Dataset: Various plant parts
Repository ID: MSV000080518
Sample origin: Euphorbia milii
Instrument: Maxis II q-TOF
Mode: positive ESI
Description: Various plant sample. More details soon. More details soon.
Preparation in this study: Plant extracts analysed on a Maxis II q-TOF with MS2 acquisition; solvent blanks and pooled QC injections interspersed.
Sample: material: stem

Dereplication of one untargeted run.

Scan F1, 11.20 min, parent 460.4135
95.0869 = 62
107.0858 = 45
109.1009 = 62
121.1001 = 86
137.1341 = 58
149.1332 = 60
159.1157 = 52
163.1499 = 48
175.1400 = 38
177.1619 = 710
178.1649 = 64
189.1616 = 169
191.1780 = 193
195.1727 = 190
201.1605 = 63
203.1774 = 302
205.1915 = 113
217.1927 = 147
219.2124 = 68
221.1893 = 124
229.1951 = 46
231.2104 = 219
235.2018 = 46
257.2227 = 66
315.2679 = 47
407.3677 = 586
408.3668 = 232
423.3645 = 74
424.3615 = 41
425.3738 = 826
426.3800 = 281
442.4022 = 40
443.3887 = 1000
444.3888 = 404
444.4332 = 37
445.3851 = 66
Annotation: Composition C30H54NO2+; not identified further. Estimated probability 1.00.
Fragment ions: m/z 443.3887 C30H51O2+ (NH3 lost); m/z 425.3738 C30H49O+ (H2O + NH3 lost); m/z 407.3677 C30H47+ (2 H2O + NH3 lost); m/z 315.2679 C22H35O+ (C8H19NO lost); m/z 231.2104 C17H27+; m/z 229.1951 C17H25+; m/z 221.1893 C15H25O+; m/z 219.2124 C16H27+; m/z 217.1927 C16H25+; m/z 203.1774 C15H23+; m/z 195.1727 C13H23O+; m/z 191.1780 C14H23+; m/z 189.1616 C14H21+; m/z 177.1619 C13H21+; m/z 159.1157 C12H15+; m/z 149.1332 C11H17+; m/z 137.1341 C10H17+; m/z 121.1001 C9H13+; m/z 109.1009 C8H13+; m/z 107.0858 C8H11+; m/z 95.0869 C7H11+

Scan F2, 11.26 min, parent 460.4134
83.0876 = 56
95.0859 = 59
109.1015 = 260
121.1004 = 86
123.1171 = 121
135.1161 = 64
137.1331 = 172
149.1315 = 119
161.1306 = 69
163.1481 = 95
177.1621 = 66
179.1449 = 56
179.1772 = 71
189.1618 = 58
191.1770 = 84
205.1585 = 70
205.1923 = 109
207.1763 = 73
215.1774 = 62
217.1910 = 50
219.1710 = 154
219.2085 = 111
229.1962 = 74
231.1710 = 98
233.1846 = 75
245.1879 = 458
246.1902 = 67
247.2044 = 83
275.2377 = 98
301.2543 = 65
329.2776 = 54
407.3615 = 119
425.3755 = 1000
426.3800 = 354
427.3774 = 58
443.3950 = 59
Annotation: Likely formula C30H50O2 ([M+NH4]+, ion C30H54NO2+). Estimated probability 0.94.
Fragment ions: m/z 425.3755 C30H49O+ (H2O + NH3 lost); m/z 301.2543 C21H33O+ (C9H21NO lost); m/z 275.2377 C19H31O+ (C11H23NO lost); m/z 247.2044 C17H27O+; m/z 245.1879 C17H25O+; m/z 229.1962 C17H25+; m/z 219.2085 C16H27+; m/z 215.1774 C16H23+; m/z 207.1763 C14H23O+; m/z 205.1923 C15H25+; m/z 205.1585 C14H21O+; m/z 191.1770 C14H23+; m/z 189.1618 C14H21+; m/z 179.1772 C13H23+; m/z 177.1621 C13H21+; m/z 163.1481 C12H19+; m/z 161.1306 C12H17+; m/z 149.1315 C11H17+; m/z 137.1331 C10H17+; m/z 135.1161 C10H15+; m/z 123.1171 C9H15+; m/z 121.1004 C9H13+; m/z 109.1015 C8H13+; m/z 95.0859 C7H11+

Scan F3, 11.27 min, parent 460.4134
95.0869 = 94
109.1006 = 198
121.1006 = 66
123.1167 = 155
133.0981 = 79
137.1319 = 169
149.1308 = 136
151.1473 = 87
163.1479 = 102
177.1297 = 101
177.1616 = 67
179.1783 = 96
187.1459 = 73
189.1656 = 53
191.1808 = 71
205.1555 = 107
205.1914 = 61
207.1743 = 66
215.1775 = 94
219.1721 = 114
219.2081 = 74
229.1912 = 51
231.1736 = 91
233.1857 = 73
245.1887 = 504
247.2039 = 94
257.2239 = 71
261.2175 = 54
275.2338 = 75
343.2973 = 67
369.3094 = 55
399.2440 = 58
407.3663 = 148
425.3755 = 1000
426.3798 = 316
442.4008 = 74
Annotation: Likely formula C30H50O2 ([M+NH4]+, ion C30H54NO2+). Estimated probability 0.94.
Fragment ions: m/z 442.4008 C30H52NO+ (H2O lost); m/z 425.3755 C30H49O+ (H2O + NH3 lost); m/z 407.3663 C30H47+ (2 H2O + NH3 lost); m/z 343.2973 C24H39O+ (C6H15NO lost); m/z 275.2338 C19H31O+ (C11H23NO lost); m/z 257.2239 C19H29+; m/z 247.2039 C17H27O+; m/z 245.1887 C17H25O+; m/z 231.1736 C16H23O+; m/z 219.2081 C16H27+; m/z 219.1721 C15H23O+; m/z 215.1775 C16H23+; m/z 207.1743 C14H23O+; m/z 191.1808 C14H23+; m/z 189.1656 C14H21+; m/z 187.1459 C14H19+; m/z 179.1783 C13H23+; m/z 177.1616 C13H21+; m/z 163.1479 C12H19+; m/z 151.1473 C11H19+; m/z 149.1308 C11H17+; m/z 137.1319 C10H17+; m/z 123.1167 C9H15+; m/z 121.1006 C9H13+; m/z 109.1006 C8H13+; m/z 95.0869 C7H11+

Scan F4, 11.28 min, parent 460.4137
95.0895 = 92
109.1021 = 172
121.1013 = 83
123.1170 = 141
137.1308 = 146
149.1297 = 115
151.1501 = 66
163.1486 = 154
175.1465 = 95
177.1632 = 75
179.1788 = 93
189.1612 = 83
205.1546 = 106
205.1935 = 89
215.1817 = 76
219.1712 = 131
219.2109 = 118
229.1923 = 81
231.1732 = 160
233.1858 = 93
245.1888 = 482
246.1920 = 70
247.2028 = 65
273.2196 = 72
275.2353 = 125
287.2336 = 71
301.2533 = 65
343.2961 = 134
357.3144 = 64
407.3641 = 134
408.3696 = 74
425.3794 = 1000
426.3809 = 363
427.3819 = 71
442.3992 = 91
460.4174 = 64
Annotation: Likely formula C30H50O2 ([M+NH4]+, ion C30H54NO2+). Estimated probability 0.93.
Fragment ions: m/z 460.4174 C30H54NO2+ (precursor); m/z 442.3992 C30H52NO+ (H2O lost); m/z 425.3794 C30H49O+ (H2O + NH3 lost); m/z 407.3641 C30H47+ (2 H2O + NH3 lost); m/z 357.3144 C25H41O+ (C5H13NO lost); m/z 343.2961 C24H39O+ (C6H15NO lost); m/z 301.2533 C21H33O+ (C9H21NO lost); m/z 287.2336 C20H31O+ (C10H23NO lost); m/z 275.2353 C19H31O+ (C11H23NO lost); m/z 273.2196 C19H29O+ (C11H25NO lost); m/z 247.2028 C17H27O+; m/z 245.1888 C17H25O+; m/z 231.1732 C16H23O+; m/z 229.1923 C17H25+; m/z 219.2109 C16H27+; m/z 205.1935 C15H25+; m/z 179.1788 C13H23+; m/z 177.1632 C13H21+; m/z 175.1465 C13H19+; m/z 163.1486 C12H19+; m/z 137.1308 C10H17+; m/z 123.1170 C9H15+; m/z 121.1013 C9H13+; m/z 109.1021 C8H13+

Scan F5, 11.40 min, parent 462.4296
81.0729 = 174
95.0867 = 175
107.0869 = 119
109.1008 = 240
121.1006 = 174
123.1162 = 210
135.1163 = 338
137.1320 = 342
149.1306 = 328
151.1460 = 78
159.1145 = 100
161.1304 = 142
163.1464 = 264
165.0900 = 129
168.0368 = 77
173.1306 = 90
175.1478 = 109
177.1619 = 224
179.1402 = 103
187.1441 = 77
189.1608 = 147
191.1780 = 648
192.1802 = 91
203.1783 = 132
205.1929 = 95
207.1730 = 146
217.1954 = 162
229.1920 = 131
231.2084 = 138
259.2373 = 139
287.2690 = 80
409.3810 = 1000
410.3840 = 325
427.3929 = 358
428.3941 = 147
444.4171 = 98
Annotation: Likely formula C30H52O2 ([M+NH4]+, ion C30H56NO2+). Estimated probability 0.95.
Fragment ions: m/z 444.4171 C30H54NO+ (H2O lost); m/z 427.3929 C30H51O+ (H2O + NH3 lost); m/z 409.3810 C30H49+ (2 H2O + NH3 lost); m/z 231.2084 C17H27+; m/z 229.1920 C17H25+; m/z 217.1954 C16H25+; m/z 207.1730 C14H23O+; m/z 205.1929 C15H25+; m/z 203.1783 C15H23+; m/z 191.1780 C14H23+; m/z 177.1619 C13H21+; m/z 175.1478 C13H19+; m/z 173.1306 C13H17+; m/z 165.0900 C10H13O2+; m/z 163.1464 C12H19+; m/z 161.1304 C12H17+; m/z 151.1460 C11H19+; m/z 149.1306 C11H17+; m/z 137.1320 C10H17+; m/z 135.1163 C10H15+; m/z 123.1162 C9H15+; m/z 121.1006 C9H13+; m/z 109.1008 C8H13+; m/z 107.0869 C8H11+; m/z 95.0867 C7H11+

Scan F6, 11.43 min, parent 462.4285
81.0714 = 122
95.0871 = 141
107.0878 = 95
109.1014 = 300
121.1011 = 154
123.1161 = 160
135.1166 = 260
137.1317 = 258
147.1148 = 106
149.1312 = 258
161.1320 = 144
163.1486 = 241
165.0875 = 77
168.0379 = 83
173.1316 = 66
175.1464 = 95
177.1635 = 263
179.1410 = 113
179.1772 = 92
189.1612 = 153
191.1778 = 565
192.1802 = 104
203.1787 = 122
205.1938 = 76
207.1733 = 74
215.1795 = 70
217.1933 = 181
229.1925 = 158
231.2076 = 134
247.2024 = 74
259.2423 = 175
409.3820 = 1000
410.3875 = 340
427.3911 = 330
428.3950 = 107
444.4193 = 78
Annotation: Likely formula C30H52O2 ([M+NH4]+, ion C30H56NO2+). Estimated probability 0.95.
Fragment ions: m/z 444.4193 C30H54NO+ (H2O lost); m/z 427.3911 C30H51O+ (H2O + NH3 lost); m/z 409.3820 C30H49+ (2 H2O + NH3 lost); m/z 259.2423 C19H31+; m/z 247.2024 C17H27O+; m/z 229.1925 C17H25+; m/z 217.1933 C16H25+; m/z 215.1795 C16H23+; m/z 207.1733 C14H23O+; m/z 205.1938 C15H25+; m/z 203.1787 C15H23+; m/z 191.1778 C14H23+; m/z 179.1772 C13H23+; m/z 179.1410 C12H19O+; m/z 177.1635 C13H21+; m/z 175.1464 C13H19+; m/z 173.1316 C13H17+; m/z 163.1486 C12H19+; m/z 161.1320 C12H17+; m/z 149.1312 C11H17+; m/z 147.1148 C11H15+; m/z 137.1317 C10H17+; m/z 135.1166 C10H15+; m/z 123.1161 C9H15+; m/z 121.1011 C9H13+; m/z 109.1014 C8H13+; m/z 95.0871 C7H11+; m/z 81.0714 C6H9+

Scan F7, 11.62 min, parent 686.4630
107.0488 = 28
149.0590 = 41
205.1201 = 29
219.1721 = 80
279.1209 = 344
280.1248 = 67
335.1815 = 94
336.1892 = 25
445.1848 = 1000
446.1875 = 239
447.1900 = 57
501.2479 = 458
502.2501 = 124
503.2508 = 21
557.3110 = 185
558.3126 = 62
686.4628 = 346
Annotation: Likely formula C40H60O8 ([M+NH4]+, ion C40H64NO8+). Estimated probability 0.94.
Possible structures for C40H60O8 [M+NH4]+ (probability): CC(C)(C)c1cc(CCC(=O)OCC2(COC(=O)CCc3cc(C(C)(C)C)c(O)c(C(C)(C)C)c3)COCOC2)cc(C(C)(C)C)c1O (in silico): 15%; CC(COC=O)(COC(=O)CCc1cc(C(C)(C)C)c(O)c(C(C)(C)C)c1)COC(=O)CCc1cc(C(C)(C)C)c(O)c(C(C)(C)C)c1: 11%; not listed: 74%
Fragment ions: m/z 686.4628 C40H64NO8+ (precursor); m/z 557.3110 C32H45O8+ (C8H19N lost); m/z 501.2479 C28H37O8+ (C12H27N lost); m/z 445.1848 C24H29O8+; m/z 279.1209 C15H19O5+; m/z 219.1721 C15H23O+; m/z 149.0590 C9H9O2+

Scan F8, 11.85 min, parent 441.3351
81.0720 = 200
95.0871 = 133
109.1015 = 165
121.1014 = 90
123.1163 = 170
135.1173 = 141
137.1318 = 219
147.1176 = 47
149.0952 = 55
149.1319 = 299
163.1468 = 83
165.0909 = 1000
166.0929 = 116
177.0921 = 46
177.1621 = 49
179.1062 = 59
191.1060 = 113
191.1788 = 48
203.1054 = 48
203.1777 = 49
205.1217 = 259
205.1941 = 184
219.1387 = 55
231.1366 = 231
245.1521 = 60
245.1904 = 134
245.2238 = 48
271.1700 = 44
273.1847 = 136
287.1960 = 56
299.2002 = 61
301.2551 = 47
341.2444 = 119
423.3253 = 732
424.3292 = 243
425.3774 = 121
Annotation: Likely formula C29H44O3 ([M+H]+, ion C29H45O3+). Estimated probability 0.77.
Possible structures for C29H44O3 [M+H]+ (probability): Vatiquinone, CC(C)=CCCC(C)=CCCC(C)=CCCC(C)(O)CCC1=C(C)C(=O)C(C)=C(C)C1=O: 25%; 13'-hydroxy-alpha-tocotrienol, CC(=CCCC(C)=CCCC(C)=CCCC1(C)CCc2c(C)c(O)c(C)c(C)c2O1)CO: 6%; not listed: 69%
Fragment ions: m/z 423.3253 C29H43O2+ (H2O lost); m/z 341.2444 C23H33O2+ (C6H12O lost); m/z 301.2551 C21H33O+ (C8H12O2 lost); m/z 299.2002 C20H27O2+ (C9H18O lost); m/z 273.1847 C18H25O2+ (C11H20O lost); m/z 271.1700 C18H23O2+ (C11H22O lost); m/z 245.2238 C18H29+ (C11H16O3 lost); m/z 245.1904 C17H25O+ (C12H20O2 lost); m/z 245.1521 C16H21O2+ (C13H24O lost); m/z 231.1366 C15H19O2+; m/z 219.1387 C14H19O2+; m/z 205.1941 C15H25+; m/z 205.1217 C13H17O2+; m/z 203.1777 C15H23+; m/z 203.1054 C13H15O2+; m/z 191.1788 C14H23+; m/z 191.1060 C12H15O2+; m/z 179.1062 C11H15O2+; m/z 177.1621 C13H21+; m/z 177.0921 C11H13O2+; m/z 165.0909 C10H13O2+; m/z 163.1468 C12H19+; m/z 149.1319 C11H17+; m/z 149.0952 C10H13O+; m/z 147.1176 C11H15+; m/z 137.1318 C10H17+; m/z 135.1173 C10H15+; m/z 123.1163 C9H15+; m/z 121.1014 C9H13+; m/z 109.1015 C8H13+; m/z 95.0871 C7H11+

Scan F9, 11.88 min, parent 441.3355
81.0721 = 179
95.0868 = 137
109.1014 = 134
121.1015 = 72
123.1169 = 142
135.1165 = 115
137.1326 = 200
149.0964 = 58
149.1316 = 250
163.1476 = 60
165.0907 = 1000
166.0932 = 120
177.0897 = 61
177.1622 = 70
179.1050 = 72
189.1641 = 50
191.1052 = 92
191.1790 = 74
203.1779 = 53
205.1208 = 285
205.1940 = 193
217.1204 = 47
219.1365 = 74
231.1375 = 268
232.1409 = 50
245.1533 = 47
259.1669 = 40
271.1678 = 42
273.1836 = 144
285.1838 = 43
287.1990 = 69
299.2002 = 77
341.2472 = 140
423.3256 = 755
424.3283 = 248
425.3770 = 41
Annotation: Likely formula C29H44O3 ([M+H]+, ion C29H45O3+). Estimated probability 0.78.
Possible structures for C29H44O3 [M+H]+ (probability): Vatiquinone, CC(C)=CCCC(C)=CCCC(C)=CCCC(C)(O)CCC1=C(C)C(=O)C(C)=C(C)C1=O: 25%; 13'-hydroxy-alpha-tocotrienol, CC(=CCCC(C)=CCCC(C)=CCCC1(C)CCc2c(C)c(O)c(C)c(C)c2O1)CO: 6%; not listed: 69%
Fragment ions: m/z 423.3256 C29H43O2+ (H2O lost); m/z 341.2472 C23H33O2+ (C6H12O lost); m/z 299.2002 C20H27O2+ (C9H18O lost); m/z 287.1990 C19H27O2+ (C10H18O lost); m/z 285.1838 C19H25O2+ (C10H20O lost); m/z 273.1836 C18H25O2+ (C11H20O lost); m/z 271.1678 C18H23O2+ (C11H22O lost); m/z 245.1533 C16H21O2+ (C13H24O lost); m/z 231.1375 C15H19O2+; m/z 219.1365 C14H19O2+; m/z 217.1204 C14H17O2+; m/z 205.1940 C15H25+; m/z 205.1208 C13H17O2+; m/z 203.1779 C15H23+; m/z 191.1790 C14H23+; m/z 191.1052 C12H15O2+; m/z 189.1641 C14H21+; m/z 179.1050 C11H15O2+; m/z 177.1622 C13H21+; m/z 177.0897 C11H13O2+; m/z 165.0907 C10H13O2+; m/z 163.1476 C12H19+; m/z 149.1316 C11H17+; m/z 149.0964 C10H13O+; m/z 137.1326 C10H17+; m/z 135.1165 C10H15+; m/z 123.1169 C9H15+; m/z 121.1015 C9H13+; m/z 109.1014 C8H13+; m/z 95.0868 C7H11+

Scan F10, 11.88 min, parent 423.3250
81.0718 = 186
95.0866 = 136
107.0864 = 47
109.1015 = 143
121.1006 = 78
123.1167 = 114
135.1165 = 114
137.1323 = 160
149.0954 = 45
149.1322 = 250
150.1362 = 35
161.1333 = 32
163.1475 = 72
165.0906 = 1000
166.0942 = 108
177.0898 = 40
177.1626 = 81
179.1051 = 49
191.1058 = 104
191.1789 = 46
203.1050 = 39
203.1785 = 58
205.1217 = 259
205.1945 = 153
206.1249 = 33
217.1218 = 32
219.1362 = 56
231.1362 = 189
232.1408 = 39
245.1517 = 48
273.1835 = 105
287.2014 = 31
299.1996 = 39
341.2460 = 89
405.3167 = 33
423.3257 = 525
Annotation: Composition C29H43O2+; not identified further. Estimated probability 1.00.
Possible structures (probability): Vatiquinone, CC(C)=CCCC(C)=CCCC(C)=CCCC(C)(O)CCC1=C(C)C(=O)C(C)=C(C)C1=O as [M+H-H2O]+: 30%; CC(C)=CCCC(C)=CC=CC(C)=CCCC1(C)CCc2c(C)c(O)c(C)c(C)c2O1 as [M+H]+: 10%; not listed: 60%
Fragment ions: m/z 423.3257 C29H43O2+ (precursor); m/z 341.2460 C23H33O2+ (C6H10 lost); m/z 273.1835 C18H25O2+ (C11H18 lost); m/z 245.1517 C16H21O2+ (C13H22 lost); m/z 231.1362 C15H19O2+ (C14H24 lost); m/z 219.1362 C14H19O2+; m/z 205.1945 C15H25+; m/z 205.1217 C13H17O2+; m/z 203.1785 C15H23+; m/z 191.1789 C14H23+; m/z 191.1058 C12H15O2+; m/z 179.1051 C11H15O2+; m/z 177.1626 C13H21+; m/z 177.0898 C11H13O2+; m/z 165.0906 C10H13O2+; m/z 163.1475 C12H19+; m/z 149.1322 C11H17+; m/z 149.0954 C10H13O+; m/z 137.1323 C10H17+; m/z 135.1165 C10H15+; m/z 123.1167 C9H15+; m/z 121.1006 C9H13+; m/z 109.1015 C8H13+; m/z 107.0864 C8H11+; m/z 95.0866 C7H11+

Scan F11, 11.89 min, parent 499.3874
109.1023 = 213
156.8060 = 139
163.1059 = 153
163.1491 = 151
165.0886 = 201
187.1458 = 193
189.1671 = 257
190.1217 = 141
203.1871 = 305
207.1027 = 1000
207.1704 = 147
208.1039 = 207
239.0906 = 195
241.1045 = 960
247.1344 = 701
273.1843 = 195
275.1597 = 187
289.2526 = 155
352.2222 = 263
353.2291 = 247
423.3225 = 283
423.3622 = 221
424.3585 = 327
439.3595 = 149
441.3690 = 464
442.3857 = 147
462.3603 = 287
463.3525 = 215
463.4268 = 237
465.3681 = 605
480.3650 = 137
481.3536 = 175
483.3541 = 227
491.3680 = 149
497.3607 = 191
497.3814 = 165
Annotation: Composition C31H51N2O3+; not identified further. Another ion of the same compound would help confirm this. Estimated probability 0.91.
Fragment ions: m/z 483.3541 C30H47N2O3+ (CH4 lost); m/z 441.3690 C30H49O2+ (CH2N2O lost); m/z 439.3595 C30H47O2+ (CH4N2O lost); m/z 424.3585 C29H46NO+ (C2H5NO2 lost); m/z 423.3225 C29H43O2+ (C2H8N2O lost); m/z 289.2526 C20H33O+; m/z 273.1843 C18H25O2+; m/z 247.1344 C15H19O3+; m/z 207.1704 C9H23N2O3+; m/z 207.1027 C12H15O3+; m/z 190.1217 C12H16NO+; m/z 163.1491 C12H19+; m/z 163.1059 C6H15N2O3+; m/z 109.1023 C8H13+

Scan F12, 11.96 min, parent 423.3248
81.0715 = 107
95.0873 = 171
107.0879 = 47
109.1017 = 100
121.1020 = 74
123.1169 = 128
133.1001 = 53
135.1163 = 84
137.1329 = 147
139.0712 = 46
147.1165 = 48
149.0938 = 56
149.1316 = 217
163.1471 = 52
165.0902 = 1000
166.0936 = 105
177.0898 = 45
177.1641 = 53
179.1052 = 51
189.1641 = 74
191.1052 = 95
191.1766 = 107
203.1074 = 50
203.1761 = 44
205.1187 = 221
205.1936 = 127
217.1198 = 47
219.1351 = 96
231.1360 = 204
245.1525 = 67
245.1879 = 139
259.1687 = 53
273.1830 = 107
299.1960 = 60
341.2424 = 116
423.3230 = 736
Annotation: Composition C29H43O2+; not identified further. Likely class: Prenol lipids. Estimated probability 1.00.
Possible structures (probability): Vatiquinone, CC(C)=CCCC(C)=CCCC(C)=CCCC(C)(O)CCC1=C(C)C(=O)C(C)=C(C)C1=O as [M+H-H2O]+: 30%; CC(C)=CCCC(C)=CC=CC(C)=CCCC1(C)CCc2c(C)c(O)c(C)c(C)c2O1 as [M+H]+: 10%; not listed: 60%
Fragment ions: m/z 423.3230 C29H43O2+ (precursor); m/z 273.1830 C18H25O2+ (C11H18 lost); m/z 259.1687 C17H23O2+ (C12H20 lost); m/z 245.1879 C17H25O+ (C12H18O lost); m/z 245.1525 C16H21O2+ (C13H22 lost); m/z 231.1360 C15H19O2+ (C14H24 lost); m/z 219.1351 C14H19O2+; m/z 217.1198 C14H17O2+; m/z 205.1936 C15H25+; m/z 203.1074 C13H15O2+; m/z 191.1052 C12H15O2+; m/z 189.1641 C14H21+; m/z 179.1052 C11H15O2+; m/z 177.1641 C13H21+; m/z 177.0898 C11H13O2+; m/z 165.0902 C10H13O2+; m/z 163.1471 C12H19+; m/z 149.1316 C11H17+; m/z 147.1165 C11H15+; m/z 137.1329 C10H17+; m/z 135.1163 C10H15+; m/z 133.1001 C10H13+; m/z 123.1169 C9H15+; m/z 121.1020 C9H13+; m/z 109.1017 C8H13+; m/z 81.0715 C6H9+
